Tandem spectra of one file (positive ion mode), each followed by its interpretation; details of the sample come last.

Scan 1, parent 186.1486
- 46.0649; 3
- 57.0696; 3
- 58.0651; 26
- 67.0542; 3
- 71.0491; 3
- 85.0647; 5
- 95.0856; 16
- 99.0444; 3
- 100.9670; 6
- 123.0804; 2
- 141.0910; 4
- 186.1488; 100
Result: Fragment formulas: 141.0910 C8H13O2+, 95.0856 C7H11+, 85.0647 C5H9O+, 71.0491 C4H7O+, 58.0651 C3H8N+, 57.0696 C4H9+. C10H20NO2+; most likely C10H19NO2 as [M+H]+. No structure assigned. Confidence 0.95. It comes off at 250 s. Energy setting: 50.

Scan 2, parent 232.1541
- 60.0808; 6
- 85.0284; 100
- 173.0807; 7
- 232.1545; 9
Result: Fragment formulas: 173.0807 C8H13O4+, 85.0284 C4H5O2+, 60.0808 C3H10N+. Lipid: CAR 4:0 (C11H21NO4, [M+H]+). It comes off at 145 s. Energy setting: 50.

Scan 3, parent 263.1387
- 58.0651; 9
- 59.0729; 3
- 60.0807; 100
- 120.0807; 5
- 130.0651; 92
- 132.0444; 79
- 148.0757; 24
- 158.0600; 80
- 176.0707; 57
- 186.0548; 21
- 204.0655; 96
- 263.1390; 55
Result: Main product ions: 204.0655 C11H10NO3+, 176.0707 C10H10NO2+, 158.0600 C10H8NO+, 132.0444 C8H6NO+, 130.0651 C9H8N+, 60.0807 C3H10N+. The ion is C14H19N2O3+. Confidence 1.00. It comes off at 186 s. Energy setting: 50.
Candidates for C14H18N2O3 [M]+, with the chance of each: C[N+](C)(C)C(Cc1c[nH]c2ccc(O)cc12)C(=O)[O-]: 0.30; something else: 0.70

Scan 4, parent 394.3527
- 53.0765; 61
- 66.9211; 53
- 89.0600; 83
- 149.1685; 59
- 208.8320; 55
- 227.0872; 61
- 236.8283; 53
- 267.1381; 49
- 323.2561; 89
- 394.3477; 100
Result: No annotation. It comes off at 239 s. Energy setting: 50.

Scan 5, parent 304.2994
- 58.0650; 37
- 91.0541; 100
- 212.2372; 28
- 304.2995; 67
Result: Fragment formulas: 212.2372 C14H30N+, 91.0541 C7H7+, 58.0650 C3H8N+. Benzododecinium, CCCCCCCCCCCC[N+](C)(C)Cc1ccccc1 or a close isomer (C21H38N, [M]+). Confidence 0.97. It comes off at 194 s. Energy setting: 50.
Candidates for C21H38N [M]+, with the chance of each: Benzododecinium, CCCCCCCCCCCC[N+](C)(C)Cc1ccccc1: 0.97; something else: 0.03

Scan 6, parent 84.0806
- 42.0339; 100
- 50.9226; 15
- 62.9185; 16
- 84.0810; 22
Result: The ion is C5H10N+. Possibly formed in the source. Confidence 1.00. It comes off at 121 s. Energy setting: 50.

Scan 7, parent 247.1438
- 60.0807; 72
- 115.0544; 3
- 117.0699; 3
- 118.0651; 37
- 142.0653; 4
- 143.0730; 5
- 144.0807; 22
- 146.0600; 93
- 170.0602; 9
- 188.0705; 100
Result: Neutral losses: C3H9N (trimethylamine) to 188.0705. Marker ions: 60.0807 protonated trimethylamine. [M+H]+, C14H18N2O2, C[N+](C)(C)C(Cc1c[nH]c2ccccc12)C(=O)[O-], Hypaphorine [level 2]. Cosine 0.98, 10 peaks. It comes off at 183 s. Energy setting: 50.

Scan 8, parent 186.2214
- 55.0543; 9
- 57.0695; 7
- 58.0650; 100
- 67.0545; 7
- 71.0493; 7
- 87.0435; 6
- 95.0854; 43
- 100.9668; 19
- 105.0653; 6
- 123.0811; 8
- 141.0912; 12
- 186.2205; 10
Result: Fragment formulas: 58.0650 C3H8N+, 57.0695 C4H9+, 55.0543 C4H7+. The ion is C12H28N+. Confidence 0.99. It comes off at 249 s. Energy setting: 50.

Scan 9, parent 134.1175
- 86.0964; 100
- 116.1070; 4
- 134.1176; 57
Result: Main product ions: 116.1070 C6H14NO+, 86.0964 C5H12N+. The ion is C6H16NO2+. Likely class: Organonitrogen compounds. Confidence 1.00. It comes off at 163 s. Energy setting: 50.

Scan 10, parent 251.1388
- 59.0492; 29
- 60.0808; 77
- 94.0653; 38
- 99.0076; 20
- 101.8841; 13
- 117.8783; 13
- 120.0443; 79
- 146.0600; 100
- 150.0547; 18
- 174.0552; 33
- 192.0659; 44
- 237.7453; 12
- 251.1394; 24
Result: Assigned ions: 146.0600 C9H8NO+, 120.0443 C7H6NO+. The ion is C13H19N2O3+. Confidence 0.99. It comes off at 158 s. Energy setting: 50.

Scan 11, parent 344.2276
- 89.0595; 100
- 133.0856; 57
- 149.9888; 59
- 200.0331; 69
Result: Assigned ions: 133.0856 C6H13O3+, 89.0595 C4H9O2+. C14H30O8, seen as [M+NH4]+; assigned to heptaethylene glycol, OCCOCCOCCOCCOCCOCCOCCO. Confidence 0.96. It comes off at 201 s. Energy setting: 50.
Candidates for C14H30O8 [M+NH4]+, with the chance of each: heptaethylene glycol, OCCOCCOCCOCCOCCOCCOCCO: 0.96; something else: 0.04

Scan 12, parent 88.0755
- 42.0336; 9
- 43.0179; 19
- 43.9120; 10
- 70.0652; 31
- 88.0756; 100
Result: Fragment formulas: 70.0652 C4H8N+, 43.0179 C2H3O+, 42.0336 C2H4N+. C4H10NO+; most likely C4H9NO as [M+H]+. No structure assigned. Confidence 0.91. It comes off at 167 s. Energy setting: 50.
Candidates for C4H9NO [M+H]+, with the chance of each: Dimethylacetamide, CC(=O)N(C)C: 0.07; N-ethylacetamide, CCNC(C)=O: 0.06; 2-(1-Aziridinyl)ethanol, OCCN1CC1: 0.04; something else: 0.83

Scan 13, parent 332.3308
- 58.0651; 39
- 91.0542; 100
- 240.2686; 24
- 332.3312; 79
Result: Fragment formulas: 240.2686 C16H34N+, 91.0542 C7H7+, 58.0651 C3H8N+. The ion is C23H42N+. Confidence 1.00. It comes off at 145 s. Energy setting: 50.

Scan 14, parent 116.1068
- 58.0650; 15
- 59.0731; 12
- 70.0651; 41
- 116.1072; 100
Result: Peaks explained: 70.0651 C4H8N+, 58.0650 C3H8N+. The ion is C6H14NO+. Confidence 1.00. It comes off at 124 s. Energy setting: 50.
Candidates for C6H14NO [M]+, with the chance of each: Acetonyltrimethylammonium, CC(=O)C[N+](C)(C)C: 0.34; something else: 0.66

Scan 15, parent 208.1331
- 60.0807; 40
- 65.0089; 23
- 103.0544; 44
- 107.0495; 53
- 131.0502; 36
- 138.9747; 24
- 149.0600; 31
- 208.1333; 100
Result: Fragment formulas: 107.0495 C7H7O+, 103.0544 C8H7+, 60.0807 C3H10N+. The ion is C12H18NO2+. Confidence 1.00. It comes off at 152 s. Energy setting: 50.

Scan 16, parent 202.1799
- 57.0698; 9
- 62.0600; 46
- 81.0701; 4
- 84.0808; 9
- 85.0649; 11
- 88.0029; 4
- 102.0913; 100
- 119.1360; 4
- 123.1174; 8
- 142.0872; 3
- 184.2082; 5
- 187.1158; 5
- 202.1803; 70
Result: Diagnostic: 84.0808 tetrahydropyridinium (piperidine type). C11H23NO2, seen as [M+H]+. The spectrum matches 4-Hydroxy-1-(2-hydroxyethyl)-2,2,6,6-tetramethylpiperidine, CC1(C)CC(O)CC(C)(C)N1CCO (MSI level 2). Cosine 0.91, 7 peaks. It comes off at 180 s. Energy setting: 50.

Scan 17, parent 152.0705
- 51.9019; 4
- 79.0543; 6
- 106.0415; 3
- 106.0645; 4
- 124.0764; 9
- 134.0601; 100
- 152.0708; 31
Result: Fragment formulas: 134.0601 C8H8NO+, 124.0764 C7H10NO+, 79.0543 C6H7+. The ion is C8H10NO2+. Confidence 1.00. It comes off at 138 s. Energy setting: 50.

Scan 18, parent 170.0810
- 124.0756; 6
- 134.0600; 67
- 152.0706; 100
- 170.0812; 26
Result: Main product ions: 152.0706 C8H10NO2+, 134.0600 C8H8NO+, 124.0756 C7H10NO+. C8H11NO3, seen as [M+H]+; assigned to pyridoxine, Cc1ncc(CO)c(CO)c1O. Likely class: Pyridines and derivatives. Confidence 0.90. It comes off at 134 s. Energy setting: 50.
Candidates for C8H11NO3 [M+H]+, with the chance of each: pyridoxine, Cc1ncc(CO)c(CO)c1O: 0.90; something else: 0.10

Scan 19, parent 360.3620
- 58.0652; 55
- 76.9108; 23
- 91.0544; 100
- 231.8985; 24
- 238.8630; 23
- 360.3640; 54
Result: Assigned ions: 91.0544 C7H7+, 58.0652 C3H8N+. The ion is C25H46N+. Confidence 1.00. It comes off at 174 s. Energy setting: 50.

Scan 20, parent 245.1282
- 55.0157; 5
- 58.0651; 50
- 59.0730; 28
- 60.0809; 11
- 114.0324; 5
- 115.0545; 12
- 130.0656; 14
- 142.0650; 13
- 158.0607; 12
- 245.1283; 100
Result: Peaks explained: 142.0650 C10H8N+, 130.0656 C9H8N+, 58.0651 C3H8N+. The ion is C14H17N2O2+. Confidence 1.00. It comes off at 185 s. Energy setting: 50.

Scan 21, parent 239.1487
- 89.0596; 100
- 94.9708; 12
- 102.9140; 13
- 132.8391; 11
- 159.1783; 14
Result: The ion is C10H23O6+. Confidence 0.94. It comes off at 247 s. Energy setting: 50.
Candidates for C10H22O6 [M+H]+, with the chance of each: pentaethylene glycol, OCCOCCOCCOCCOCCO: 0.50; something else: 0.50

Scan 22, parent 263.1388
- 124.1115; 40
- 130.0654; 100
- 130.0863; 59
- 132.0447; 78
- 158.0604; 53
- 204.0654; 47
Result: Fragment formulas: 132.0447 C8H6NO+, 130.0654 C9H8N+. Best ion formula, uncertain: C14H19N2O3+. Confidence 0.74. It comes off at 248 s. Energy setting: 50.

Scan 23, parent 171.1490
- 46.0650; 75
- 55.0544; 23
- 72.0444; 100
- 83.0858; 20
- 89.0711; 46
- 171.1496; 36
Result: Assigned ions: 89.0711 C3H9N2O+, 72.0444 C3H6NO+, 55.0544 C4H7+, 46.0650 C2H8N+. C9H18N2O, seen as [M+H]+; assigned to 3-Cyclohexyl-1,1-dimethylurea, CN(C)C(=O)NC1CCCCC1. Confidence 0.92. It comes off at 237 s. Energy setting: 50.
Candidates for C9H18N2O [M+H]+, with the chance of each: 3-Cyclohexyl-1,1-dimethylurea, CN(C)C(=O)NC1CCCCC1: 0.92; something else: 0.08

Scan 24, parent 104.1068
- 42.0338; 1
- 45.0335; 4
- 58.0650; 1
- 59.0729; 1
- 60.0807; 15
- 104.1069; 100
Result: Assigned ions: 60.0807 C3H10N+, 58.0650 C3H8N+, 45.0335 C2H5O+. The ion is C5H14NO+. Confidence 1.00. It comes off at 224 s. Energy setting: 50.

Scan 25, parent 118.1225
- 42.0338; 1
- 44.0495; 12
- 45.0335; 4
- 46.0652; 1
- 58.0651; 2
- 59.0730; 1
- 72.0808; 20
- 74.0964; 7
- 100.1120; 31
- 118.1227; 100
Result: Neutral losses: H2O (water) to 100.1120, C4H11N (diethylamine) to 45.0335. [M+H]+, C6H15NO, CCN(CC)CCO, N,N-Diethylethanolamine [level 2]. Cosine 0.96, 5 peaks. It comes off at 155 s. Energy setting: 50.

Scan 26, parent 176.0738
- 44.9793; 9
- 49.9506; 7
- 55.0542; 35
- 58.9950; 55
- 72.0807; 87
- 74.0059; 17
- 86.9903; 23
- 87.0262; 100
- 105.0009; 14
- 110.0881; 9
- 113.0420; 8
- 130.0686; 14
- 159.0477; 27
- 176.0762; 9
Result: Assigned ions: 87.0262 C4H7S+, 72.0807 C4H10N+, 58.9950 C2H3S+, 55.0542 C4H7+. The ion is C7H14NO2S+. Confidence 1.00. It comes off at 116 s. Energy setting: 50.

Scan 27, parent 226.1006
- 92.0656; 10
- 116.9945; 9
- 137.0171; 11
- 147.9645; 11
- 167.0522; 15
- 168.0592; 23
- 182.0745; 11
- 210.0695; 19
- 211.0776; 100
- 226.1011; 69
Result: C10H16N3OS+; most likely C10H15N3OS as [M+H]+. No structure assigned. Confidence 0.93. It comes off at 169 s. Energy setting: 50.

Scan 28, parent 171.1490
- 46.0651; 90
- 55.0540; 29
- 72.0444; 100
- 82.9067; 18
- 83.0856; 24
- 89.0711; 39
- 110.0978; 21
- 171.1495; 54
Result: Peaks explained: 72.0444 C3H6NO+, 46.0651 C2H8N+. C9H18N2O, seen as [M+H]+; assigned to 3-Cyclohexyl-1,1-dimethylurea, CN(C)C(=O)NC1CCCCC1. Confidence 0.92. It comes off at 195 s. Energy setting: 50.
Candidates for C9H18N2O [M+H]+, with the chance of each: 3-Cyclohexyl-1,1-dimethylurea, CN(C)C(=O)NC1CCCCC1: 0.92; something else: 0.08

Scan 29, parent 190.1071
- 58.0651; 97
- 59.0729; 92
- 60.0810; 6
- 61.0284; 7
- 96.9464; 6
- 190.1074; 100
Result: Fragments: 61.0284 C2H5O2+, 60.0810 C3H10N+, 58.0651 C3H8N+. The ion is C8H16NO4+. Likely class: Carboxylic acids and derivatives. Confidence 1.00. It comes off at 207 s. Energy setting: 50.

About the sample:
Source: Homo sapiens (uninfected)
MS platform: Thermo Orbitrap Exploris 240
Health: uninfected
Material: red blood cells
Time: 8 h
Treatment: vehicle (DMSO)
This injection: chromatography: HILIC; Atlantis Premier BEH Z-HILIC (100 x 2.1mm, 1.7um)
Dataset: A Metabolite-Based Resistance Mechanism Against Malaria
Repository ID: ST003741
